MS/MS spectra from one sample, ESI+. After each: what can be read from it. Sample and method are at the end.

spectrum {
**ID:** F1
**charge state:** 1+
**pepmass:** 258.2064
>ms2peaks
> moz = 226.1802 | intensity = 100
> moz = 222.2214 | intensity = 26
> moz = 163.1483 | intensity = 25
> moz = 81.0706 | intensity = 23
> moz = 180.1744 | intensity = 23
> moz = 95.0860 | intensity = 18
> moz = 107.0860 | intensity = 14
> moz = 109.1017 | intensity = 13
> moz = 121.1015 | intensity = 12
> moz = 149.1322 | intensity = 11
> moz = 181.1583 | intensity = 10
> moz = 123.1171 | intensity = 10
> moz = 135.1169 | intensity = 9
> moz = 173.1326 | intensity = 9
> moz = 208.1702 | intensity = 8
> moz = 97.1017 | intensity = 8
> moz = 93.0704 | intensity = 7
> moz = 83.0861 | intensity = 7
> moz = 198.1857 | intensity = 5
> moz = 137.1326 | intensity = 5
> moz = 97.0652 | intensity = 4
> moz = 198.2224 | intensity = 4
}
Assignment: C14H28NO3+; most likely C14H27NO3 as [M+H]+. No structure assigned. Likely class: Fatty Acyls. (p = 0.97). Retention 9.1 min.
Assigned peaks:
- 226.1802: C13H24NO2+ (CH4O lost)
- 208.1702: C13H22NO+ (CH6O2 lost)
- 198.1857: C12H24NO+ (C2H4O2 lost)
- 180.1744: C12H22N+ (C2H6O3 lost)
- 173.1326: C13H17+ (CH11NO3 lost)
- 163.1483: C12H19+ (C2H9NO3 lost)
- 149.1322: C11H17+
- 137.1326: C10H17+
- 135.1169: C10H15+
- 123.1171: C9H15+
- 121.1015: C9H13+
- 109.1017: C8H13+
- 107.0860: C8H11+
- 97.1017: C7H13+
- 97.0652: C6H9O+
- 95.0860: C7H11+
- 93.0704: C7H9+
- 83.0861: C6H11+
- 81.0706: C6H9+
Ranked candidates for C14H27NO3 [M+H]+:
- COC(=O)CCCCCCCCCCCC(N)=O (in silico) 0.09
- 14-amino-14-oxotetradecanoic acid, NC(=O)CCCCCCCCCCCCC(=O)O (in silico) 0.03
- something else 0.88

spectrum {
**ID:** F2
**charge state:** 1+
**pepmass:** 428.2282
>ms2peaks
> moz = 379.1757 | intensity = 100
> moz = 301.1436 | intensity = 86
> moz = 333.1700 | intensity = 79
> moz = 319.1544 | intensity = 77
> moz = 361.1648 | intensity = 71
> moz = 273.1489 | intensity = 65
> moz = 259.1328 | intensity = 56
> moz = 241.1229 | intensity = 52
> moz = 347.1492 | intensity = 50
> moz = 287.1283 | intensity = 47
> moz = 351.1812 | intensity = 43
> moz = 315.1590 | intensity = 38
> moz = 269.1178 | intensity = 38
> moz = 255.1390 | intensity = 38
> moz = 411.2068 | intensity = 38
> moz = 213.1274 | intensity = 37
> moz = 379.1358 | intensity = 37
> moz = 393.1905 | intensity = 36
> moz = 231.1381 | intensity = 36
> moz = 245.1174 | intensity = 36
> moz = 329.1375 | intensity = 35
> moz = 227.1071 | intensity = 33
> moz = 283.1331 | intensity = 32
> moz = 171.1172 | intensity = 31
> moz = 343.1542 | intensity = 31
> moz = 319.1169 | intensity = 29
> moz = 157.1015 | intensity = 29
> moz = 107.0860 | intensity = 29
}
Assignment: C21H34NO8+; most likely C21H30O8 as [M+NH4]+. No structure assigned. (p = 0.98). Retention 9.1 min.
Assigned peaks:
- 379.1757: C20H27O7+ (CH7NO lost)
- 361.1648: C20H25O6+ (CH9NO2 lost)
- 351.1812: C19H27O6+ (C2H7NO2 lost)
- 347.1492: C19H23O6+ (C2H11NO2 lost)
- 343.1542: C20H23O5+ (CH11NO3 lost)
- 333.1700: C19H25O5+ (C2H9NO3 lost)
- 319.1544: C18H23O5+
- 301.1436: C18H21O4+
- 283.1331: C18H19O3+
- 231.1381: C15H19O2+
- 227.1071: C15H15O2+
- 213.1274: C15H17O+
- 171.1172: C13H15+
- 157.1015: C12H13+
- 107.0860: C8H11+

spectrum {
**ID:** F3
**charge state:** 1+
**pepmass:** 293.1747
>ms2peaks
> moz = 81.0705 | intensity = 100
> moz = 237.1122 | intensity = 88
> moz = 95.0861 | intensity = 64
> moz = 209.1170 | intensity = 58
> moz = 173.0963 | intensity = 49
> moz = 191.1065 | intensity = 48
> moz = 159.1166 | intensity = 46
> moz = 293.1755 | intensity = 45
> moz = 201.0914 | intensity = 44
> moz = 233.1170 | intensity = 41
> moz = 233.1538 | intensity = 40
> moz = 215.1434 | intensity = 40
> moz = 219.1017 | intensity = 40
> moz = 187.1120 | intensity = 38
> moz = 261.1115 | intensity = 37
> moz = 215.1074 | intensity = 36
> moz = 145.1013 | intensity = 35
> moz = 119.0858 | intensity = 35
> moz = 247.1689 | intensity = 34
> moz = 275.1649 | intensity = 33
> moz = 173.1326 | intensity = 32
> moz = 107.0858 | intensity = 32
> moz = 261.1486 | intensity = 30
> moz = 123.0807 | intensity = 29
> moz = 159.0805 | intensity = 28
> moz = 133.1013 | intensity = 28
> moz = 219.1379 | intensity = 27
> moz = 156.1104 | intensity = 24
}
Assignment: Ion formula C17H25O4+; adduct and structure open. (p = 0.99). Retention 9.2 min.
Assigned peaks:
- 293.1755: precursor
- 275.1649: C17H23O3+ (H2O lost)
- 261.1486: C16H21O3+ (CH4O lost)
- 237.1122: C13H17O4+ (C4H8 lost)
- 233.1538: C15H21O2+ (C2H4O2 lost)
- 219.1379: C14H19O2+ (C3H6O2 lost)
- 219.1017: C13H15O3+ (C4H10O lost)
- 215.1434: C15H19O+ (C2H6O3 lost)
- 215.1074: C14H15O2+ (C3H10O2 lost)
- 209.1170: C12H17O3+ (C5H8O lost)
- 191.1065: C12H15O2+
- 187.1120: C13H15O+
- 173.1326: C13H17+
- 173.0963: C12H13O+
- 159.1166: C12H15+
- 159.0805: C11H11O+
- 145.1013: C11H13+
- 133.1013: C10H13+
- 123.0807: C8H11O+
- 119.0858: C9H11+
- 107.0858: C8H11+
- 95.0861: C7H11+
- 81.0705: C6H9+

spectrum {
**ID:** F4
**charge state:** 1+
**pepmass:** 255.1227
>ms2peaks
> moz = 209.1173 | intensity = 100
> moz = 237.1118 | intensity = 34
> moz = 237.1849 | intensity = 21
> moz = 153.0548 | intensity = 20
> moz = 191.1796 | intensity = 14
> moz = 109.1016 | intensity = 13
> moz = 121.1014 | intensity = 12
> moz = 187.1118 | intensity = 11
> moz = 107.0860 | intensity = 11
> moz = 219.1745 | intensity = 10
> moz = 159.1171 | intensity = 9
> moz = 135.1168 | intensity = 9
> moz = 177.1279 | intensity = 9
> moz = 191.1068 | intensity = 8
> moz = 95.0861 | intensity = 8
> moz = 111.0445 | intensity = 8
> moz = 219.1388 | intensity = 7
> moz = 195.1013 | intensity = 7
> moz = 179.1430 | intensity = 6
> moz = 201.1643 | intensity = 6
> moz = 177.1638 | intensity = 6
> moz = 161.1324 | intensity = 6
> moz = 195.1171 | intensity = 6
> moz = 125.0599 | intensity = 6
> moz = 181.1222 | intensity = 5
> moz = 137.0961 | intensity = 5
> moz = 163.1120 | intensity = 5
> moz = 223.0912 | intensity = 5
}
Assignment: C13H19O5+; most likely C13H18O5 as [M+H]+. No structure assigned. (p = 0.97). Retention 9.2 min.
Assigned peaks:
- 209.1173: C12H17O3+ (CH2O2 lost)
- 195.1013: C11H15O3+ (C2H4O2 lost)
- 191.1068: C12H15O2+ (CH2O2 + H2O lost)
- 181.1222: C11H17O2+ (C2H2O3 lost)
- 177.1279: C12H17O+ (CH2O4 lost)
- 163.1120: C11H15O+ (C2H4O4 lost)
- 159.1171: C12H15+ (CH4O5 lost)
- 153.0548: C8H9O3+
- 137.0961: C9H13O+
- 135.1168: C10H15+
- 125.0599: C7H9O2+
- 121.1014: C9H13+
- 111.0445: C6H7O2+
- 109.1016: C8H13+
- 107.0860: C8H11+
- 95.0861: C7H11+

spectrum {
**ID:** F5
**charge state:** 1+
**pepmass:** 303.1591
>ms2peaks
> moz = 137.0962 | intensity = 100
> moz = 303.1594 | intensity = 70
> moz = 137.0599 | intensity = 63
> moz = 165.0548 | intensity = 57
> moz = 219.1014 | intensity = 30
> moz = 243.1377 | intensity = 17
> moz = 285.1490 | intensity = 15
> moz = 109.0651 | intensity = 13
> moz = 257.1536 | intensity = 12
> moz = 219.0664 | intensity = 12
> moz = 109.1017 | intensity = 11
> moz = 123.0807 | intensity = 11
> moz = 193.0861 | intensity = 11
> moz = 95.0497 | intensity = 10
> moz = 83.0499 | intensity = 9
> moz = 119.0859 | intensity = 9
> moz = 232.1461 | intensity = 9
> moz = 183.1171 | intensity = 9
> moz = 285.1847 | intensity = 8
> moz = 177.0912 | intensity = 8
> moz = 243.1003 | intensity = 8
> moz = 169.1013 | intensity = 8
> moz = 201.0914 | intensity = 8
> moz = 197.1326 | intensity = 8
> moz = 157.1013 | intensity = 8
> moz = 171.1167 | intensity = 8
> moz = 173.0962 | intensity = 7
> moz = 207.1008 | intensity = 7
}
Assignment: Ion formula C18H23O4+; adduct and structure open. (p = 1.00). Retention 9.2 min.
Assigned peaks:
- 303.1594: precursor
- 285.1490: C18H21O3+ (H2O lost)
- 257.1536: C17H21O2+ (CH2O2 lost)
- 219.1014: C13H15O3+ (C5H8O lost)
- 219.0664: C12H11O4+ (C6H12 lost)
- 201.0914: C13H13O2+
- 197.1326: C15H17+
- 193.0861: C11H13O3+
- 183.1171: C14H15+
- 177.0912: C11H13O2+
- 173.0962: C12H13O+
- 171.1167: C13H15+
- 169.1013: C13H13+
- 165.0548: C9H9O3+
- 157.1013: C12H13+
- 137.0962: C9H13O+
- 137.0599: C8H9O2+
- 123.0807: C8H11O+
- 119.0859: C9H11+
- 109.1017: C8H13+
- 109.0651: C7H9O+
- 95.0497: C6H7O+
- 83.0499: C5H7O+

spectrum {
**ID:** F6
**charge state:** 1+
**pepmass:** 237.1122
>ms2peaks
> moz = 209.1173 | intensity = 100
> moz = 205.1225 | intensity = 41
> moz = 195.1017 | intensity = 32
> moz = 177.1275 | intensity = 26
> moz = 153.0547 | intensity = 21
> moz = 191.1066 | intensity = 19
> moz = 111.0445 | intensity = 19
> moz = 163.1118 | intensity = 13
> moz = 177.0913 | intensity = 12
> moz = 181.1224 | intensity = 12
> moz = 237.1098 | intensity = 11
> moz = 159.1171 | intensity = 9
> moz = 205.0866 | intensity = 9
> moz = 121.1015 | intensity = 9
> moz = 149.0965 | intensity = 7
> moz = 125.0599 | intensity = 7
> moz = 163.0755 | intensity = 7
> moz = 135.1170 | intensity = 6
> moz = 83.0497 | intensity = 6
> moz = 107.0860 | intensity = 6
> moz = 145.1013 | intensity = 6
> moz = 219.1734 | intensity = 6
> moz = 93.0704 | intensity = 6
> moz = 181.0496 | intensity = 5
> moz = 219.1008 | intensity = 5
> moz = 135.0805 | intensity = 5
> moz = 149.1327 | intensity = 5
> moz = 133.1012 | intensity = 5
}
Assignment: Ion formula C13H17O4+; adduct and structure open. (p = 0.99). Retention 9.2 min.
Assigned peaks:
- 209.1173: C12H17O3+ (CO lost)
- 205.0866: C12H13O3+ (CH4O lost)
- 195.1017: C11H15O3+ (C2H2O lost)
- 191.1066: C12H15O2+ (CH2O2 lost)
- 181.1224: C11H17O2+ (C2O2 lost)
- 181.0496: C9H9O4+ (C4H8 lost)
- 177.0913: C11H13O2+ (C2H4O2 lost)
- 163.1118: C11H15O+ (C2H2O3 lost)
- 163.0755: C10H11O2+ (C3H6O2 lost)
- 159.1171: C12H15+ (CH2O4 lost)
- 153.0547: C8H9O3+ (C5H8O lost)
- 149.1327: C11H17+ (C2O4 lost)
- 149.0965: C10H13O+ (C3H4O3 lost)
- 145.1013: C11H13+ (C2H4O4 lost)
- 135.1170: C10H15+
- 135.0805: C9H11O+
- 133.1012: C10H13+
- 125.0599: C7H9O2+
- 121.1015: C9H13+
- 111.0445: C6H7O2+
- 107.0860: C8H11+
- 93.0704: C7H9+
- 83.0497: C5H7O+

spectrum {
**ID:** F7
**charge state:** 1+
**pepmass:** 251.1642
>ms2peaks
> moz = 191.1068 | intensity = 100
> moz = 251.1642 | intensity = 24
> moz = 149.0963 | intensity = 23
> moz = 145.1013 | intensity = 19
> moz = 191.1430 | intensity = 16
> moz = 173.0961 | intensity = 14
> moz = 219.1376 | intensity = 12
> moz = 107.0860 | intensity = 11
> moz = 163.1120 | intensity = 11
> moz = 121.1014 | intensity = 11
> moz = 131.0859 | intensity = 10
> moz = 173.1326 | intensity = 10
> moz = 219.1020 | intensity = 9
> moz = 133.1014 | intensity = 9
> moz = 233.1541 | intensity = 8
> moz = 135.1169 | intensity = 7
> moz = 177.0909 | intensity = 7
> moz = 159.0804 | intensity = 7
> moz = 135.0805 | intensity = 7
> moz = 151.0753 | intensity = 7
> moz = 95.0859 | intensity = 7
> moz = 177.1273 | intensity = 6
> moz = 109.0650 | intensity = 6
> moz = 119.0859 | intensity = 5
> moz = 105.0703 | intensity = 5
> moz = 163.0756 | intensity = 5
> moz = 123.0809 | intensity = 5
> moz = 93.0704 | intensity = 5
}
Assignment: C15H23O3+; most likely C15H22O3 as [M+H]+. No structure assigned. (p = 0.85). Retention 9.2 min.
Assigned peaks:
- 251.1642: precursor
- 233.1541: C15H21O2+ (H2O lost)
- 191.1430: C13H19O+ (C2H4O2 lost)
- 191.1068: C12H15O2+ (C3H8O lost)
- 177.1273: C12H17O+ (C3H6O2 lost)
- 177.0909: C11H13O2+ (C4H10O lost)
- 173.1326: C13H17+ (C2H6O3 lost)
- 173.0961: C12H13O+ (C3H10O2 lost)
- 163.1120: C11H15O+ (C4H8O2 lost)
- 163.0756: C10H11O2+ (C5H12O lost)
- 151.0753: C9H11O2+
- 149.0963: C10H13O+
- 145.1013: C11H13+
- 135.1169: C10H15+
- 135.0805: C9H11O+
- 133.1014: C10H13+
- 131.0859: C10H11+
- 123.0809: C8H11O+
- 121.1014: C9H13+
- 119.0859: C9H11+
- 109.0650: C7H9O+
- 107.0860: C8H11+
- 105.0703: C8H9+
- 95.0859: C7H11+
- 93.0704: C7H9+

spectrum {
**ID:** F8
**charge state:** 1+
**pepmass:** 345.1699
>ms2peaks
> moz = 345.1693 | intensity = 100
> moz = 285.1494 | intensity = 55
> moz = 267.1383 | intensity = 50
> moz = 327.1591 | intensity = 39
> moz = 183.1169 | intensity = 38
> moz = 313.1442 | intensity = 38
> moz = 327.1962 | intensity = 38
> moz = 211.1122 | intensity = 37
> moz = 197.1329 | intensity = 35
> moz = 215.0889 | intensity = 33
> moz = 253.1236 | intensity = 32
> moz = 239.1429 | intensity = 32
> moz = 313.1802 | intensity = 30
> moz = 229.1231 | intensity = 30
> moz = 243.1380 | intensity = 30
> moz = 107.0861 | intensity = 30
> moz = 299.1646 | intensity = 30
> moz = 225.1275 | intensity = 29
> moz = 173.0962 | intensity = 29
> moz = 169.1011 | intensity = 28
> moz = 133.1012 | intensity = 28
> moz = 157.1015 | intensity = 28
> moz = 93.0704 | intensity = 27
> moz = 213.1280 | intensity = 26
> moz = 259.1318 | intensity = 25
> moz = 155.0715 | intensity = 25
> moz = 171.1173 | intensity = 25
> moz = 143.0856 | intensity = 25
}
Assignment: Ion formula C20H25O5+; adduct and structure open. (p = 0.99). Retention 9.1 min.
Assigned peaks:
- 345.1693: precursor
- 313.1442: C19H21O4+ (CH4O lost)
- 299.1646: C19H23O3+ (CH2O2 lost)
- 285.1494: C18H21O3+ (C2H4O2 lost)
- 267.1383: C18H19O2+ (C2H6O3 lost)
- 253.1236: C17H17O2+ (C3H8O3 lost)
- 243.1380: C16H19O2+
- 239.1429: C17H19O+
- 229.1231: C15H17O2+
- 225.1275: C16H17O+
- 213.1280: C15H17O+
- 211.1122: C15H15O+
- 197.1329: C15H17+
- 183.1169: C14H15+
- 173.0962: C12H13O+
- 171.1173: C13H15+
- 169.1011: C13H13+
- 157.1015: C12H13+
- 155.0715: C8H11O3+
- 143.0856: C11H11+
- 133.1012: C10H13+
- 107.0861: C8H11+
- 93.0704: C7H9+

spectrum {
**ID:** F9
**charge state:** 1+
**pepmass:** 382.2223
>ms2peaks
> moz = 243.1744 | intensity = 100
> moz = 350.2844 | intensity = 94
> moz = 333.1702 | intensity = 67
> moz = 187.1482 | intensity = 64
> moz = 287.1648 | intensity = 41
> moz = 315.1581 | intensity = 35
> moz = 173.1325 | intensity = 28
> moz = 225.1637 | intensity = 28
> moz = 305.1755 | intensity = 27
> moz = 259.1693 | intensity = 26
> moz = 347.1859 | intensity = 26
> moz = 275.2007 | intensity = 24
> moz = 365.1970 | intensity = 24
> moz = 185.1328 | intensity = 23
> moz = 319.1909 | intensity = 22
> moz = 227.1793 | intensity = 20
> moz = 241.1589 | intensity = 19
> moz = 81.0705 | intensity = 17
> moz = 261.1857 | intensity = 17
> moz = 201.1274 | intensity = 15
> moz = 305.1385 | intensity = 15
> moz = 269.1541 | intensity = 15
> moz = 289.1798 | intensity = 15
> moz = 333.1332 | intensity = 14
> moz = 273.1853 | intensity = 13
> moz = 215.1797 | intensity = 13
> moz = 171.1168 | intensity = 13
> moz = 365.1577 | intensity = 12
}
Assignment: C20H32NO6+; most likely C20H28O6 as [M+NH4]+. No structure assigned. (p = 0.98). Retention 9.1 min.
Assigned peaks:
- 365.1970: C20H29O6+ (NH3 lost)
- 347.1859: C20H27O5+ (H2O + NH3 lost)
- 333.1702: C19H25O5+ (CH7NO lost)
- 319.1909: C19H27O4+ (CH5NO2 lost)
- 305.1755: C18H25O4+ (C2H7NO2 lost)
- 305.1385: C17H21O5+ (C3H11NO lost)
- 287.1648: C18H23O3+ (C2H9NO3 lost)
- 275.2007: C18H27O2+
- 273.1853: C18H25O2+
- 269.1541: C18H21O2+
- 261.1857: C17H25O2+
- 259.1693: C17H23O2+
- 243.1744: C17H23O+
- 241.1589: C17H21O+
- 227.1793: C17H23+
- 225.1637: C17H21+
- 215.1797: C16H23+
- 201.1274: C14H17O+
- 187.1482: C14H19+
- 185.1328: C14H17+
- 173.1325: C13H17+
- 171.1168: C13H15+
- 81.0705: C6H9+

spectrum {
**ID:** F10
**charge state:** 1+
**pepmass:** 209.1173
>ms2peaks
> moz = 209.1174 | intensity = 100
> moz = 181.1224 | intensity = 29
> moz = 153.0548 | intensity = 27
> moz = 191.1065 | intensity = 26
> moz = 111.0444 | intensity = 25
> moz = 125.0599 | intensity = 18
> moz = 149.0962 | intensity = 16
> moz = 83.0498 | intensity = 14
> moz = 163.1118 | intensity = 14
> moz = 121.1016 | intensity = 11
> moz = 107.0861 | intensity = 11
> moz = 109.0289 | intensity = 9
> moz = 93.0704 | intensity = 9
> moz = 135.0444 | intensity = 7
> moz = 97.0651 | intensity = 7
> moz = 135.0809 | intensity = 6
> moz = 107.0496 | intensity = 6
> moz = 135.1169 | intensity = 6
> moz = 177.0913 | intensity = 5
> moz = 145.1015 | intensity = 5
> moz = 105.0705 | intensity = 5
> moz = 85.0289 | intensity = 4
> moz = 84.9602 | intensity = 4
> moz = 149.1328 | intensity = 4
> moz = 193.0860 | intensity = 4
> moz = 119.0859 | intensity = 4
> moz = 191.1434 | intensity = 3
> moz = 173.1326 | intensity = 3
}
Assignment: Ion formula C12H17O3+; adduct and structure open. (p = 1.00) Co-elutes with F4, which gives this ion as a fragment: possibly formed in the source. Retention 9.2 min.
Assigned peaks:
- 209.1174: precursor
- 193.0860: C11H13O3+ (CH4 lost)
- 191.1065: C12H15O2+ (H2O lost)
- 181.1224: C11H17O2+ (CO lost)
- 177.0913: C11H13O2+ (CH4O lost)
- 163.1118: C11H15O+ (CH2O2 lost)
- 153.0548: C8H9O3+ (C4H8 lost)
- 149.0962: C10H13O+ (C2H4O2 lost)
- 145.1015: C11H13+ (CH2O2 + H2O lost)
- 135.1169: C10H15+ (C2H2O3 lost)
- 135.0809: C9H11O+ (C3H6O2 lost)
- 135.0444: C8H7O2+ (C4H10O lost)
- 125.0599: C7H9O2+ (C5H8O lost)
- 121.1016: C9H13+ (C3H4O3 lost)
- 119.0859: C9H11+ (C3H6O3 lost)
- 111.0444: C6H7O2+ (C6H10O lost)
- 109.0289: C6H5O2+
- 107.0861: C8H11+
- 107.0496: C7H7O+
- 105.0705: C8H9+
- 97.0651: C6H9O+
- 93.0704: C7H9+
- 85.0289: C4H5O2+
- 83.0498: C5H7O+

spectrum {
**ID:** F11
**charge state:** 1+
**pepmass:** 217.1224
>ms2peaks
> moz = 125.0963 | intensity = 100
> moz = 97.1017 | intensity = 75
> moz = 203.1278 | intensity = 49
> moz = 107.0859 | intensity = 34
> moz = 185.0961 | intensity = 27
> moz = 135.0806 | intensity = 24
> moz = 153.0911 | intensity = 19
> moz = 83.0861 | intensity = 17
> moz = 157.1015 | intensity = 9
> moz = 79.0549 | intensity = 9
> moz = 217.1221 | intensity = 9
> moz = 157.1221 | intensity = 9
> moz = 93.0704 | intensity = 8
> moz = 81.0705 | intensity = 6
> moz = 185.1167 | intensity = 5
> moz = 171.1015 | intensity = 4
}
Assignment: Ion formula C14H17O2+; adduct and structure open. (p = 0.99). Retention 9.2 min.
Assigned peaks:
- 217.1221: precursor
- 185.0961: C13H13O+ (CH4O lost)
- 157.1015: C12H13+ (C2H4O2 lost)
- 153.0911: C9H13O2+ (C5H4 lost)
- 135.0806: C9H11O+ (C5H6O lost)
- 125.0963: C8H13O+ (C6H4O lost)
- 107.0859: C8H11+
- 97.1017: C7H13+
- 93.0704: C7H9+
- 83.0861: C6H11+
- 81.0705: C6H9+
- 79.0549: C6H7+

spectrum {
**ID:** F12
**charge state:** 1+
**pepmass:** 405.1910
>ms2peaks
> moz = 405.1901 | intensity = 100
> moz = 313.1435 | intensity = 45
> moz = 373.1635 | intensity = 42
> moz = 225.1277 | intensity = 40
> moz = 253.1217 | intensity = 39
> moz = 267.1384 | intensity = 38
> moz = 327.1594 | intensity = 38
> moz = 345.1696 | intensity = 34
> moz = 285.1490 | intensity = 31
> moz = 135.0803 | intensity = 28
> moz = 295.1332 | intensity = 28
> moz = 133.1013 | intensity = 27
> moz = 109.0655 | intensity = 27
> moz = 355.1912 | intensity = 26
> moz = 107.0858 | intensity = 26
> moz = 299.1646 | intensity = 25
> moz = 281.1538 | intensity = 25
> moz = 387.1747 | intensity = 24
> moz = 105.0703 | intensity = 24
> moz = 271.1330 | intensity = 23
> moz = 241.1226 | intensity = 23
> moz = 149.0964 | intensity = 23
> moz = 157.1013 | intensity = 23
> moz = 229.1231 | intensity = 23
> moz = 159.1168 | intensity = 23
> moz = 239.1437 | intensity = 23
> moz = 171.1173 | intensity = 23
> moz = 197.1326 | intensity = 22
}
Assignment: Ion formula C22H29O7+; adduct and structure open. (p = 0.99). Retention 9.1 min.
Assigned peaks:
- 405.1901: precursor
- 327.1594: C20H23O4+ (C2H6O3 lost)
- 313.1435: C19H21O4+ (C3H8O3 lost)
- 299.1646: C19H23O3+
- 295.1332: C19H19O3+
- 285.1490: C18H21O3+
- 281.1538: C19H21O2+
- 271.1330: C17H19O3+
- 267.1384: C18H19O2+
- 241.1226: C16H17O2+
- 239.1437: C17H19O+
- 229.1231: C15H17O2+
- 225.1277: C16H17O+
- 197.1326: C15H17+
- 171.1173: C13H15+
- 159.1168: C12H15+
- 157.1013: C12H13+
- 149.0964: C10H13O+
- 135.0803: C9H11O+
- 133.1013: C10H13+
- 109.0655: C7H9O+
- 107.0858: C8H11+
- 105.0703: C8H9+

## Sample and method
Source given for the study: environmental samples
Acquired on: Q Exactive
Study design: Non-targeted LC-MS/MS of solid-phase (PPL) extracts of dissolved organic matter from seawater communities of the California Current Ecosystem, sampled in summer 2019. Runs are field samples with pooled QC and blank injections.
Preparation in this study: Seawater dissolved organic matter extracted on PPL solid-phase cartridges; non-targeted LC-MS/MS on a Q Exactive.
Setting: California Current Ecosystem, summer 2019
Extract: PPL solid-phase extraction
Material: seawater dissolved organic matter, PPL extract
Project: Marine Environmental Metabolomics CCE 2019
